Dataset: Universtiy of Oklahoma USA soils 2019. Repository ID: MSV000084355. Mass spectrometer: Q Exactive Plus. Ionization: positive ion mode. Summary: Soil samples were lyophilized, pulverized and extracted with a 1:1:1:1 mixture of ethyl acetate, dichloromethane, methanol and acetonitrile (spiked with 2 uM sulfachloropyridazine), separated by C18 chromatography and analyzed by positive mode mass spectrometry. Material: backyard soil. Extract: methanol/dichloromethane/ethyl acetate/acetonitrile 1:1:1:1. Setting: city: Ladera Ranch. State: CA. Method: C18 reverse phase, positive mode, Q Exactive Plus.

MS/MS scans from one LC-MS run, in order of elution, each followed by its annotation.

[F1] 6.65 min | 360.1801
62.910 30
70.022 223
84.960 59
105.034 999 C7H5O+
131.049 37
163.075 769 C10H11O2+
253.717 31
255.065 52
256.069 65
274.078 39
337.202 37
ID: The ion is C20H26NO5+. (p = 0.97)

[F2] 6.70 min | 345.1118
68.998 39
88.076 74
92.997 40
103.054 38
105.034 41 C7H5O+
131.049 297 C9H7O+
181.013 73
199.039 54 C12H7O3+
241.049 999 C14H9O4+
259.059 188
345.111 593 precursor
ID: Ion C22H17O4+, likely [M+H]+ of C22H16O4; structure open. (p = 0.75).
Candidates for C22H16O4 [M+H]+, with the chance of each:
- 1-(5-benzoyl-2,4-dihydroxyphenyl)-3-phenylprop-2-en-1-one, O=C(C=Cc1ccccc1)c1cc(C(=O)c2ccccc2)c(O)cc1O 0.14
- not listed 0.86

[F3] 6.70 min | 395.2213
67.055 55 C5H7+
91.055 162 C7H7+
105.070 51 C8H9+
123.044 264 C7H7O2+
129.070 63 C10H9+
151.038 370 C8H7O3+
153.055 49 C8H9O3+
153.070 66 C12H9+
165.055 49 C9H9O3+
181.064 128 C13H9O+
185.096 57 C13H13O+
199.075 286 C13H11O2+
213.091 517 C14H13O2+
227.070 679 C14H11O3+
241.085 279 C15H13O3+
259.095 123
377.212 51 C25H29O3+ (loss of H2O)
395.220 999 precursor
ID: The ion is C25H31O4+. (p = 0.99)

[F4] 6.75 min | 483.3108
67.055 407 C5H7+
69.070 284 C5H9+
81.070 796 C6H9+
91.055 359 C7H7+
93.070 535 C7H9+
95.086 841 C7H11+
105.070 420 C8H9+
107.086 851 C8H11+
109.101 999 C8H13+
119.086 424 C9H11+
121.101 416 C9H13+
123.117 400 C9H15+
133.101 323 C10H13+
135.117 729 C10H15+
147.117 275 C11H15+
149.132 528 C11H17+
163.148 313 C12H19+
483.309 909 precursor
ID: The ion is C30H43O5+. (p = 0.94)

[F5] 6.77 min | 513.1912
83.013 60 C4H3O2+
91.055 337 C7H7+
103.054 69 C8H7+
105.034 32
131.049 346 C9H7O+
155.085 36
183.080 43 C13H11O+
211.075 46
243.101 56 C15H15O3+
255.065 190 C15H11O4+
267.064 60
359.127 999 C23H19O4+
ID: Ion C31H29O7+, likely [M+H]+ of C31H28O7; structure open. Likely class: Diarylheptanoids. (p = 0.97).
Candidates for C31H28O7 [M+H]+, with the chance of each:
- COc1cc(O)c(C(c2ccccc2)c2c(O)c(C)c(O)c3c2OC(c2ccccc2)CC3=O)c(O)c1C 0.10
- not listed 0.90

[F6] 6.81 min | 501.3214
67.055 449 C5H7+
69.070 390 C5H9+
81.070 859 C6H9+
91.054 384 C7H7+
93.070 697 C7H9+
95.086 878 C7H11+
105.070 449 C8H9+
107.086 864 C8H11+
109.101 776 C8H13+
119.086 525 C9H11+
121.101 442 C9H13+
123.117 362 C9H15+
133.101 397 C10H13+
135.117 999 C10H15+
147.116 490 C11H15+
149.132 370 C11H17+
465.299 416 C30H41O4+ (loss of 2 H2O)
483.311 430 C30H43O5+ (loss of H2O)
ID: The ion is C30H45O6+. Likely class: Prenol lipids. (p = 0.99)

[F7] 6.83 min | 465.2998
79.055 151 C6H7+
81.070 279 C6H9+
91.055 201 C7H7+
93.070 262 C7H9+
95.086 332 C7H11+
105.070 187 C8H9+
107.086 295 C8H11+
109.101 179 C8H13+
119.086 167 C9H11+
121.101 197 C9H13+
131.085 163 C10H11+
135.117 149 C10H15+
143.086 159 C11H11+
145.101 180 C11H13+
157.101 171 C12H13+
429.279 171 C30H37O2+ (loss of 2 H2O)
447.289 622 C30H39O3+ (loss of H2O)
465.302 999 precursor
ID: The ion is C30H41O4+. (p = 0.93).
Candidates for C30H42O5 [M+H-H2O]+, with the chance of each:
- Coronalolide, C=C1C(=O)OC2CC3C4(C)CCC(C(C)CCC=C(C)C=O)C4(C)CCC34CC4(CCC(=O)O)C12 0.18
- CC1(C2CCCCC2)CCCC2(C)C1C1CC(C)(C#CCCC(=O)O1)C2(O)CCC1=CC(=O)OC1 0.04
- not listed 0.78

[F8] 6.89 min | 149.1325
55.055 87 C4H7+ (loss of C7H10)
65.039 265 C5H5+ (loss of C6H12)
69.070 199 C5H9+ (loss of C6H8)
79.055 247 C6H7+ (loss of C5H10)
81.070 255 C6H9+ (loss of C5H8)
91.055 277 C7H7+ (loss of C4H10)
93.034 58
93.070 991 C7H9+ (loss of C4H8)
95.050 67
95.086 61 C7H11+ (loss of C4H6)
105.034 178
105.070 140 C8H9+ (loss of C3H8)
107.086 999 C8H11+ (loss of C3H6)
111.044 79
121.028 468
121.040 102
121.101 398 C9H13+ (loss of C2H4)
149.132 587 precursor
ID: The ion is C11H17+. (p = 1.00)

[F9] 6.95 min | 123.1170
56.965 119
57.071 66 C4H9+ (loss of C5H6)
67.055 124 C5H7+ (loss of C4H8)
79.018 90
79.055 114 C6H7+ (loss of C3H8)
80.050 114
81.070 999 C6H9+ (loss of C3H6)
88.023 47
95.049 60
95.086 155 C7H11+ (loss of C2H4)
100.024 115
123.117 430 precursor
ID: The ion is C9H15+. May be an in-source fragment. (p = 1.00)

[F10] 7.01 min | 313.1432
84.960 47
91.055 999 C7H7+
149.023 377 C8H5O3+
248.899 39
266.911 31
ID: [M+H]+ of C19H20O4: Benzyl butyl phthalate, CCCCOC(=O)c1ccccc1C(=O)OCc1ccccc1, or an isomer much like it. Likely class: Benzene and substituted derivatives. (p = 0.93).
Candidates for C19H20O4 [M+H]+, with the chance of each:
- Benzyl butyl phthalate, CCCCOC(=O)c1ccccc1C(=O)OCc1ccccc1 0.93
- not listed 0.07

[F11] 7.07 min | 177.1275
79.055 73 C6H7+ (loss of C6H10O)
81.070 236 C6H9+ (loss of C6H8O)
91.055 61 C7H7+ (loss of C5H10O)
93.070 427 C7H9+ (loss of C5H8O)
95.086 154 C7H11+ (loss of C5H6O)
97.065 62 C6H9O+ (loss of C6H8)
105.070 245 C8H9+ (loss of C4H8O)
107.086 403 C8H11+ (loss of C4H6O)
121.065 386 C8H9O+ (loss of C4H8)
121.101 64 C9H13+ (loss of C3H4O)
131.085 87 C10H11+ (loss of C2H6O)
133.101 74 C10H13+ (loss of C2H4O)
135.080 64 C9H11O+ (loss of C3H6)
135.116 244 C10H15+ (loss of C2H2O)
149.024 146
149.131 120
159.117 719 C12H15+ (loss of H2O)
177.127 999 precursor
ID: The ion is C12H17O+. (p = 1.00)

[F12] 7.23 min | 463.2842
81.070 56 C6H9+
95.086 60 C7H11+
107.086 73 C8H11+
109.101 51 C8H13+
131.049 46 C9H7O+
143.085 53 C11H11+
149.132 59 C11H17+
153.070 159 C12H9+
170.072 61
181.065 193 C13H9O+
185.096 103 C13H13O+
198.067 110 C13H10O2+•
199.075 468 C13H11O2+
213.091 616 C14H13O2+
227.070 999 C14H11O3+
241.085 321 C15H13O3+
259.096 152 C15H15O4+
463.283 658 precursor
ID: C30H39O4+ fits the precursor and fragments; [M+H]+ of C30H38O4. Structure not assigned.

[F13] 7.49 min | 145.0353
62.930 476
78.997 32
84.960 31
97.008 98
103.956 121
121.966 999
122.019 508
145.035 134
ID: Not annotated.

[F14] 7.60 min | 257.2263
55.055 55 C4H7+
67.055 47 C5H7+
81.071 95 C6H9+
93.070 53 C7H9+
95.086 83 C7H11+
97.102 81 C7H13+
105.070 54 C8H9+
107.086 90 C8H11+
109.101 296 C8H13+
119.085 98 C9H11+
123.117 91 C9H15+
145.101 122 C11H13+
149.132 44 C11H17+
161.132 136 C12H17+ (loss of C7H12)
175.148 331 C13H19+ (loss of C6H10)
187.148 188 C14H19+ (loss of C5H10)
201.163 52 C15H21+ (loss of C4H8)
257.226 999 precursor
ID: The ion is C19H29+. (p = 1.00)

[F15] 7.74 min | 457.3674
81.070 310 C6H9+
91.055 155 C7H7+
93.070 211 C7H9+
95.086 518 C7H11+
107.086 360 C8H11+
109.101 353 C8H13+
119.086 248 C9H11+
121.102 330 C9H13+
135.117 151 C10H15+
147.117 178 C11H15+
149.132 174 C11H17+
163.148 284 C12H19+
189.164 212 C14H21+
191.179 191 C14H23+
203.179 246 C15H23+
411.362 999 C29H47O+ (loss of CH2O2)
439.356 149 C30H47O2+ (loss of H2O)
457.362 205
ID: Ion C30H49O3+, likely [M+H]+ of C30H48O3; structure open. Likely class: Prenol lipids. (p = 0.95).
Candidates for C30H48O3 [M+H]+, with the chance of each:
- Oleanolic acid, CC1(C)CCC2(C(=O)O)CCC3(C)C(=CCC4C5(C)CCC(O)C(C)(C)C5CCC43C)C2C1 0.30
- Ursolic acid, CC1CCC2(C(=O)O)CCC3(C)C(=CCC4C5(C)CCC(O)C(C)(C)C5CCC43C)C2C1C 0.15
- CC(C)=C1CCC2(C(=O)O)CCC3(C)C(CCC4C5(C)CCC(O)C(C)(C)C5CCC43C)C12 0.08
- 28-oxoallobetulin, CC1(C)CCC23CCC4(C)C(CCC5C6(C)CCC(O)C(C)(C)C6CCC54C)C2C1OC3=O 0.04
- Maprounic acid, CC1(C)CCC2(C(=O)O)CC=C3C(C)(CCC4C3(C)CCC3C(C)(C)C(O)CCC43C)C2C1 0.03
- not listed 0.40

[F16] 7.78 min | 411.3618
67.055 183 C5H7+
69.070 280 C5H9+
81.070 472 C6H9+
93.070 382 C7H9+
95.086 999 C7H11+
105.070 248 C8H9+
107.086 589 C8H11+
109.101 385 C8H13+
119.086 324 C9H11+
121.101 476 C9H13+
135.117 289 C10H15+
149.132 246 C11H17+
163.148 542 C12H19+
175.149 201 C13H19+
189.164 272 C14H21+
191.179 179 C14H23+
203.179 280 C15H23+
411.362 793 precursor
ID: The ion is C29H47O+. Likely class: Prenol lipids. (p = 1.00)

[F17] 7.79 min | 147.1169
55.055 78 C4H7+ (loss of C7H8)
64.928 224
67.055 82 C5H7+ (loss of C6H8)
79.055 183 C6H7+ (loss of C5H8)
81.070 41 C6H9+ (loss of C5H6)
91.055 686 C7H7+ (loss of C4H8)
93.070 80 C7H9+ (loss of C4H6)
105.070 999 C8H9+ (loss of C3H6)
119.086 545 C9H11+ (loss of C2H4)
123.964 478
124.015 248
147.117 664 precursor
ID: The ion is C11H15+. (p = 1.00)

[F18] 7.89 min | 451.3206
67.055 269 C5H7+
79.055 275 C6H7+
81.034 414
81.070 672 C6H9+
91.055 260 C7H7+
93.070 451 C7H9+
95.086 629 C7H11+
105.070 287 C8H9+
107.086 520 C8H11+
109.101 692 C8H13+
119.086 374 C9H11+
121.101 362 C9H13+
123.117 230 C9H15+
133.101 274 C10H13+
135.117 557 C10H15+
147.117 269 C11H15+
203.179 210 C15H23+
451.320 999 precursor
ID: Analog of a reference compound (CC(=CCCC(C)C1CCC2(C)C3=CCC4C(C)(C)C(=O)CCC4(C)C3CCC12C)C(=O)O); mass difference -4.0313, -H4. (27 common, 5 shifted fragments) So [M+H]+ of C30H42O3. Suggests four fewer hydrogens (two more double bonds or rings). The formula is firmer than the structure.

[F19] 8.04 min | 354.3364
55.055 527 C4H7+
57.071 449 C4H9+
67.055 454 C5H7+
69.070 999 C5H9+
71.086 329 C5H11+
81.070 733 C6H9+
83.086 623 C6H11+
95.086 498 C7H11+
97.101 609 C7H13+
107.086 144 C8H11+
109.101 424 C8H13+
111.117 273 C8H15+
121.101 93 C9H13+
133.101 90 C10H13+
301.289 80 C22H37+ (loss of 2 H2O + NH3)
319.298 337
336.325 257 C22H42NO+ (loss of H2O)
354.337 148 precursor
ID: The ion is C22H44NO2+. (p = 1.00)

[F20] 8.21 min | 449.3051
67.055 214 C5H7+
79.055 87 C6H7+
81.070 281 C6H9+
93.070 238 C7H9+
95.049 88 C6H7O+
95.086 247 C7H11+
105.070 223 C8H9+
107.086 325 C8H11+
109.101 499 C8H13+
119.086 103 C9H11+
121.101 237 C9H13+
131.086 217 C10H11+
133.101 261 C10H13+
135.117 196 C10H15+
145.101 94 C11H13+
159.117 158 C12H15+
431.294 170 C30H39O2+ (loss of H2O)
449.304 999 precursor
ID: The ion is C30H41O3+. Likely class: Prenol lipids. (p = 0.98)

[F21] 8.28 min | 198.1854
55.055 120 C4H7+
57.071 40
69.071 127 C5H9+
70.950 43
81.070 72 C6H9+
83.086 237 C6H11+
91.055 999 C7H7+
95.086 32
97.065 41 C6H9O+
97.102 97 C7H13+
107.086 75 C8H11+ (loss of C4H13NO)
163.148 142 C12H19+ (loss of H2O + NH3)
181.159 84 C12H21O+ (loss of NH3)
198.185 218 precursor
ID: The ion is C12H24NO+. Likely class: Fatty Acyls. (p = 1.00).
Candidates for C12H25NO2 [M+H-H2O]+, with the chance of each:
- 3-hydroxydodecanamide, CCCCCCCCCC(O)CC(N)=O 0.07
- CCCCCCC(O)CCCCC(N)=O (in silico) 0.03
- not listed 0.90

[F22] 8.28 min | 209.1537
55.055 171 C4H7+
59.037 218
67.055 609 C5H7+
79.055 333 C6H7+
81.070 999 C6H9+
83.086 137 C6H11+
84.960 265
93.070 437 C7H9+
95.086 852 C7H11+
97.065 168 C6H9O+
107.086 345 C8H11+
109.101 190 C8H13+
121.101 144 C9H13+ (loss of C4H8O2)
131.086 216 C10H11+ (loss of C3H10O2)
149.132 135 C11H17+ (loss of C2H4O2)
173.132 320 C13H17+ (loss of 2 H2O)
191.144 135 C13H19O+ (loss of H2O)
209.153 533 precursor
ID: The ion is C13H21O2+. (p = 1.00)

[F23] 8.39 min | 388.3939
58.066 379 C3H8N+
91.055 939 C7H7+
296.331 216 C20H42N+ (loss of C7H8)
388.393 999 precursor
ID: The ion is C27H50N+. Likely class: Benzene and substituted derivatives. (p = 1.00)

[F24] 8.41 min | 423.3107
57.071 263 C4H9+
71.086 51 C5H11+
95.086 53 C7H11+
107.086 47 C8H11+
109.101 45 C8H13+
111.044 100 C6H7O2+
125.060 52 C7H9O2+
145.102 35
153.055 149 C8H9O3+
163.111 34
181.050 79 C9H9O4+
181.122 40
191.106 57 C12H15O2+
209.117 999 C12H17O3+
237.112 828 C13H17O4+
255.123 150 C13H19O5+
293.174 212
367.247 64 C21H35O5+ (loss of C4H8)
ID: Ion C25H43O5+, likely [M+H]+ of C25H42O5; structure open. (p = 0.86)

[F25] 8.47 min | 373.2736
67.055 86 C5H7+
69.070 33 C5H9+
81.070 196 C6H9+
93.070 63 C7H9+
95.086 105 C7H11+
97.065 32 C6H9O+
109.101 94 C8H13+
121.101 95 C9H13+
123.117 69 C9H15+
137.096 79 C9H13O+
137.132 61 C10H17+
139.111 177 C9H15O+
149.096 73 C10H13O+
150.104 30
167.107 63 C10H15O2+
235.132 33 C14H19O3+
237.148 484 C14H21O3+
373.273 999 precursor
ID: The ion is C24H37O3+. (p = 1.00)

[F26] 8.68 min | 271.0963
131.049 67 C9H7O+
165.070 51 C13H9+
167.034 161 C8H7O4+
210.068 74
225.091 161 C15H13O2+ (loss of CH2O2)
253.086 999 C16H13O3+ (loss of H2O)
271.095 354 precursor
ID: Ion C16H15O4+, likely [M+H]+ of C16H14O4; structure open. (p = 0.97).
Candidates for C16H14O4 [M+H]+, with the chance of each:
- 5-hydroxy-7-methoxy-2-phenyl-2,3-dihydrochromen-4-one, COc1cc(O)c2c(c1)OC(c1ccccc1)CC2=O 0.26
- not listed 0.74

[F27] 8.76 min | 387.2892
67.055 81 C5H7+
79.055 33 C6H7+
81.070 230 C6H9+
93.070 87 C7H9+
95.086 115 C7H11+
107.086 100 C8H11+
109.102 103 C8H13+
121.101 179 C9H13+
123.117 68 C9H15+
125.096 71 C8H13O+
135.117 70 C10H15+
137.132 93 C10H17+
153.127 67 C10H17O+
167.106 162 C10H15O2+
195.101 142 C11H15O3+
249.149 72 C15H21O3+
251.164 545 C15H23O3+
387.289 999 precursor
ID: The ion is C25H39O3+. (p = 0.99)

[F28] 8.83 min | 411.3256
55.055 100 C4H7+
57.071 261 C4H9+
67.055 59 C5H7+
69.070 999 C5H9+
69.940 388
81.070 210 C6H9+
83.086 352 C6H11+
93.070 217 C7H9+
95.086 112 C7H11+
105.070 76 C8H9+
107.086 119 C8H11+
109.101 94 C8H13+
119.086 83 C9H11+
121.101 91 C9H13+
131.086 110 C10H11+
145.101 95 C11H13+
393.315 228 C28H41O+ (loss of H2O)
411.326 816 precursor
ID: The ion is C28H43O2+. Likely class: Steroids and steroid derivatives. (p = 1.00)

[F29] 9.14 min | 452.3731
57.071 295 C4H9+
67.055 49 C5H7+
71.086 404 C5H11+
93.070 47 C7H9+
95.086 190 C7H11+
109.101 284 C8H13+
119.086 110 C9H11+
134.097 117 C9H12N+
136.112 878 C9H14N+
137.096 144 C9H13O+
150.091 225 C9H12NO+
155.106 194 C9H15O2+
164.106 250 C10H14NO+
168.102 245 C9H14NO2+
182.117 290 C10H16NO2+
200.129 63 C10H18NO3+
210.112 758 C11H16NO3+
228.123 999 C11H18NO4+
ID: Best ion formula, uncertain: C27H50NO4+. Likely class: Fatty Acyls. (p = 0.76)
